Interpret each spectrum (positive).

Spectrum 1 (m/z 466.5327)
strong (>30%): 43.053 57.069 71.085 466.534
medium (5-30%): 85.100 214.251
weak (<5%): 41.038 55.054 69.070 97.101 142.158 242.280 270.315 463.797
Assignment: Ion formula C32H68N+; adduct and structure open. Likely class: Organonitrogen compounds. Estimated probability 1.00. It comes off at 461 s.
Fragment ions: 466.534 = precursor; 270.315 = C18H40N+; 142.158 = C9H20N+; 97.101 = C7H13+; 85.100 = C6H13+; 71.085 = C5H11+; 69.070 = C5H9+; 57.069 = C4H9+; 55.054 = C4H7+; 43.053 = C3H7+; 41.038 = C3H5+

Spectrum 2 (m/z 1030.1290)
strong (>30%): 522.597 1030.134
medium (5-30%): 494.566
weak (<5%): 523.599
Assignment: No annotation. It comes off at 516 s.

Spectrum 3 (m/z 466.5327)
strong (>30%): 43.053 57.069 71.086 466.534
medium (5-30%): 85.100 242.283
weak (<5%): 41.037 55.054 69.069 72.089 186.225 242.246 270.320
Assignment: Ion formula C32H68N+; adduct and structure open. Likely class: Organonitrogen compounds. Estimated probability 1.00. It comes off at 452 s.
Fragment ions: 466.534 = precursor; 242.283 = C16H36N+; 85.100 = C6H13+; 71.086 = C5H11+; 57.069 = C4H9+; 43.053 = C3H7+

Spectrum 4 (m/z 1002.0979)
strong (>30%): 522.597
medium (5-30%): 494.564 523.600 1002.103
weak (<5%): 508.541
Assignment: Not annotated. It comes off at 491 s.

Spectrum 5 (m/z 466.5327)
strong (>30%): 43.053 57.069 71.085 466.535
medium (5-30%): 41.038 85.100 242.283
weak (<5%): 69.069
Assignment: Ion formula C32H68N+; adduct and structure open. Likely class: Organonitrogen compounds. Estimated probability 1.00. It comes off at 426 s.
Fragment ions: 466.535 = precursor; 242.283 = C16H36N+; 85.100 = C6H13+; 71.085 = C5H11+; 57.069 = C4H9+; 43.053 = C3H7+; 41.038 = C3H5+

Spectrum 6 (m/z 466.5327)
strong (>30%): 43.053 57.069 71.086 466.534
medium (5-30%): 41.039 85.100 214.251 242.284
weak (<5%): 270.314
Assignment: Ion formula C32H68N+; adduct and structure open. Likely class: Organonitrogen compounds. Estimated probability 1.00. It comes off at 458 s.
Fragment ions: 466.534 = precursor; 270.314 = C18H40N+; 242.284 = C16H36N+; 214.251 = C14H32N+; 85.100 = C6H13+; 71.086 = C5H11+; 57.069 = C4H9+; 43.053 = C3H7+; 41.039 = C3H5+

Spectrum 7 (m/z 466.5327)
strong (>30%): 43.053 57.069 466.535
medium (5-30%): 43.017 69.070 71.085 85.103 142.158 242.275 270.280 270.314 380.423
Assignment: Ion formula C32H68N+; adduct and structure open. Estimated probability 1.00. It comes off at 464 s.
Fragment ions: 466.535 = precursor; 380.423 = C26H54N+; 270.314 = C18H40N+; 142.158 = C9H20N+; 71.085 = C5H11+; 69.070 = C5H9+; 57.069 = C4H9+; 43.053 = C3H7+

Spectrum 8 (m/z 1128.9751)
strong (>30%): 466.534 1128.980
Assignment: Unknown. It comes off at 448 s.

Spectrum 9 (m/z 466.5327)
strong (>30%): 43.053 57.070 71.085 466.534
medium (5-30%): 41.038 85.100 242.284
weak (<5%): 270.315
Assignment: Ion formula C32H68N+; adduct and structure open. Estimated probability 1.00. It comes off at 432 s.
Fragment ions: 466.534 = precursor; 242.284 = C16H36N+; 85.100 = C6H13+; 71.085 = C5H11+; 57.070 = C4H9+; 43.053 = C3H7+; 41.038 = C3H5+

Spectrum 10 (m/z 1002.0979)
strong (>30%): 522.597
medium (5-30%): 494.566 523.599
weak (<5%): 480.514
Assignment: No confident match or formula. It comes off at 491 s.

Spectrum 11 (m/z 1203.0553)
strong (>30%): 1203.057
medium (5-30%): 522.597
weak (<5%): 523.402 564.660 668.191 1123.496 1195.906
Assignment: No confident match or formula. It comes off at 445 s.

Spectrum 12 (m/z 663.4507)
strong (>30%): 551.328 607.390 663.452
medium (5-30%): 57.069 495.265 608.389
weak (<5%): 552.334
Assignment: Tentative: Tris(2,4-di-tert-butylphenyl)phosphate (C42H63O4P, [M+H]+), CC(C)(C)c1ccc(OP(=O)(Oc2ccc(C(C)(C)C)cc2C(C)(C)C)Oc2ccc(C(C)(C)C)cc2C(C)(C)C)c(C(C)(C)C)c1, or a close isomer. Class: Organic acids and derivatives > Organic phosphoric acids and derivatives. It comes off at 449 s.
Fragment ions: 663.452 = precursor; 607.390 = C38H56O4P+; 551.328 = C34H48O4P+; 495.265 = C30H40O4P+

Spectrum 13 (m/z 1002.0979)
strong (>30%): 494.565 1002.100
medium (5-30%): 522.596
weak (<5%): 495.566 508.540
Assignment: Unknown. It comes off at 548 s.

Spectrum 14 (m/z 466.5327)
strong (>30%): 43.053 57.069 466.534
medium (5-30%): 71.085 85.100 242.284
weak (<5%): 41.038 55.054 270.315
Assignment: Ion formula C32H68N+; adduct and structure open. Estimated probability 1.00. It comes off at 435 s.
Fragment ions: 466.534 = precursor; 242.284 = C16H36N+; 85.100 = C6H13+; 71.085 = C5H11+; 57.069 = C4H9+; 55.054 = C4H7+; 43.053 = C3H7+; 41.038 = C3H5+

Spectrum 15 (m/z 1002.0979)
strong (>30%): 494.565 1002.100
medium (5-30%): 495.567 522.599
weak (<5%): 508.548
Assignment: Not annotated. It comes off at 519 s.

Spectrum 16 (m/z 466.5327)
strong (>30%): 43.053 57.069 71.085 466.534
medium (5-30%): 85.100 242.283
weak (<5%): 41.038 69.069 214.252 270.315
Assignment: Ion formula C32H68N+; adduct and structure open. Likely class: Organonitrogen compounds. Estimated probability 1.00. It comes off at 441 s.
Fragment ions: 466.534 = precursor; 270.315 = C18H40N+; 242.283 = C16H36N+; 85.100 = C6H13+; 71.085 = C5H11+; 57.069 = C4H9+; 43.053 = C3H7+

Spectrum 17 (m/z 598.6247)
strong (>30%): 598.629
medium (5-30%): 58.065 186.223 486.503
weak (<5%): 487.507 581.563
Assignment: Unassigned. It comes off at 503 s.

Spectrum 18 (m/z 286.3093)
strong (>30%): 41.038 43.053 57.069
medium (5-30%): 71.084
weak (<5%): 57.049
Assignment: Ion formula C18H40NO+; adduct and structure open. Estimated probability 0.93. It comes off at 427 s.
Fragment ions: 57.069 = C4H9+; 43.053 = C3H7+; 41.038 = C3H5+

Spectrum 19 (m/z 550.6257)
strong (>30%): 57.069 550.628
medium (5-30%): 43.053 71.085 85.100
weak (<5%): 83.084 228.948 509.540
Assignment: Ion formula C38H80N+; adduct and structure open. Likely class: Organonitrogen compounds. Estimated probability 1.00. It comes off at 490 s.
Fragment ions: 550.628 = precursor; 85.100 = C6H13+; 71.085 = C5H11+; 57.069 = C4H9+; 43.053 = C3H7+

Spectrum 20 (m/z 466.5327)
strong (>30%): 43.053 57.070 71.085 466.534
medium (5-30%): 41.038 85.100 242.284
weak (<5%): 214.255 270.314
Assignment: Ion formula C32H68N+; adduct and structure open. Likely class: Organonitrogen compounds. Estimated probability 1.00. It comes off at 444 s.
Fragment ions: 466.534 = precursor; 242.284 = C16H36N+; 85.100 = C6H13+; 71.085 = C5H11+; 57.070 = C4H9+; 43.053 = C3H7+; 41.038 = C3H5+

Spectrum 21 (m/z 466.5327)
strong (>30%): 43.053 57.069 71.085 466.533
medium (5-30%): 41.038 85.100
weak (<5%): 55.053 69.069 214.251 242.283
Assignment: Ion formula C32H68N+; adduct and structure open. Likely class: Organonitrogen compounds. Estimated probability 1.00. It comes off at 443 s.
Fragment ions: 466.533 = precursor; 242.283 = C16H36N+; 85.100 = C6H13+; 71.085 = C5H11+; 57.069 = C4H9+; 55.053 = C4H7+; 43.053 = C3H7+; 41.038 = C3H5+

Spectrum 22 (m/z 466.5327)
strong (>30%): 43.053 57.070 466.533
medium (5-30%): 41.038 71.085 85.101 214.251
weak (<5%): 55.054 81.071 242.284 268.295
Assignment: Ion formula C32H68N+; adduct and structure open. Likely class: Organonitrogen compounds. Estimated probability 1.00. It comes off at 455 s.
Fragment ions: 466.533 = precursor; 85.101 = C6H13+; 71.085 = C5H11+; 57.070 = C4H9+; 55.054 = C4H7+; 43.053 = C3H7+; 41.038 = C3H5+

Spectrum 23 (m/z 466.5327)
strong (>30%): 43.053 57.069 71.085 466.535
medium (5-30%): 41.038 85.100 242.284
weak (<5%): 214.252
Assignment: Ion formula C32H68N+; adduct and structure open. Likely class: Organonitrogen compounds. Estimated probability 1.00. It comes off at 436 s.
Fragment ions: 466.535 = precursor; 242.284 = C16H36N+; 85.100 = C6H13+; 71.085 = C5H11+; 57.069 = C4H9+; 41.038 = C3H5+

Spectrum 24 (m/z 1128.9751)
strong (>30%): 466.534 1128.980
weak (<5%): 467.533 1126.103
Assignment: No confident match or formula. It comes off at 452 s.

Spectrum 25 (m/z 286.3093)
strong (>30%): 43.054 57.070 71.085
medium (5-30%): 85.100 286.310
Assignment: Ion formula C18H40NO+; adduct and structure open. Estimated probability 1.00. It comes off at 431 s.
Fragment ions: 286.310 = precursor; 85.100 = C6H13+; 71.085 = C5H11+; 57.070 = C4H9+; 43.054 = C3H7+

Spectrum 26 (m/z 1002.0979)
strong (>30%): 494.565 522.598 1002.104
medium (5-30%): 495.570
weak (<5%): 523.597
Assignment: No confident match or formula. It comes off at 517 s.

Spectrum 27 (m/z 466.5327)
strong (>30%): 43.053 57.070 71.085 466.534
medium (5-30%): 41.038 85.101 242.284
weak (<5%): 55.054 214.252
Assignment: Ion formula C32H68N+; adduct and structure open. Likely class: Organonitrogen compounds. Estimated probability 1.00. It comes off at 433 s.
Fragment ions: 466.534 = precursor; 242.284 = C16H36N+; 85.101 = C6H13+; 71.085 = C5H11+; 57.070 = C4H9+; 55.054 = C4H7+; 43.053 = C3H7+; 41.038 = C3H5+

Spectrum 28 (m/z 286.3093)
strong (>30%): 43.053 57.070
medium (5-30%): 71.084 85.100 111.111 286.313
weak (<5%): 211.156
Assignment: Ion formula C18H40NO+; adduct and structure open. Estimated probability 1.00. It comes off at 427 s.
Fragment ions: 286.313 = precursor; 85.100 = C6H13+; 71.084 = C5H11+; 57.070 = C4H9+; 43.053 = C3H7+

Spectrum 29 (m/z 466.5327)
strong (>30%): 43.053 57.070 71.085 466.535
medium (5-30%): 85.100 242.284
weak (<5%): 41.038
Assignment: Ion formula C32H68N+; adduct and structure open. Likely class: Organonitrogen compounds. Estimated probability 1.00. It comes off at 429 s.
Fragment ions: 466.535 = precursor; 242.284 = C16H36N+; 85.100 = C6H13+; 71.085 = C5H11+; 57.070 = C4H9+; 43.053 = C3H7+; 41.038 = C3H5+

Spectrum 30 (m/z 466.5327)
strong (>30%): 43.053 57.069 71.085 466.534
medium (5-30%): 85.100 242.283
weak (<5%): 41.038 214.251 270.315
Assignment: Ion formula C32H68N+; adduct and structure open. Likely class: Organonitrogen compounds. Estimated probability 1.00. It comes off at 438 s.
Fragment ions: 466.534 = precursor; 242.283 = C16H36N+; 85.100 = C6H13+; 71.085 = C5H11+; 57.069 = C4H9+; 43.053 = C3H7+

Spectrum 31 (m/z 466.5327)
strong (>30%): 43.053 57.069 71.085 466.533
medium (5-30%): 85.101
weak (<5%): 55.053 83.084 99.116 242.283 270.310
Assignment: Ion formula C32H68N+; adduct and structure open. Estimated probability 1.00. It comes off at 446 s.
Fragment ions: 466.533 = precursor; 85.101 = C6H13+; 71.085 = C5H11+; 57.069 = C4H9+; 43.053 = C3H7+

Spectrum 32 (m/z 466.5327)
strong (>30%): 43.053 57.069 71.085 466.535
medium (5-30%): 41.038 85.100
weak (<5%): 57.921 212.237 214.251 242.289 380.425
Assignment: Ion formula C32H68N+; adduct and structure open. Likely class: Organonitrogen compounds. Estimated probability 1.00. It comes off at 462 s.
Fragment ions: 466.535 = precursor; 212.237 = C14H30N+; 85.100 = C6H13+; 71.085 = C5H11+; 57.069 = C4H9+; 43.053 = C3H7+; 41.038 = C3H5+

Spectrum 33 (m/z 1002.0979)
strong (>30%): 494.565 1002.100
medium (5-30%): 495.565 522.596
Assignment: No annotation. It comes off at 521 s.

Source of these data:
Sample origin: Phaeobacter piscinae
MS platform: 6540 Q-TOF LC/MS
Study design: Phaeobacter piscinae S26 wild type was compared with a TDA-deficient tdaB deletion mutant grown stagnant in IOCG medium. Metabolomes were sampled at 17 h (exponential) and 72 h (stationary) to see how loss of TDA changes the secondary metabolome.
Run details: strain: S26; genome: PRJNA266107; time: 17 h
Dataset: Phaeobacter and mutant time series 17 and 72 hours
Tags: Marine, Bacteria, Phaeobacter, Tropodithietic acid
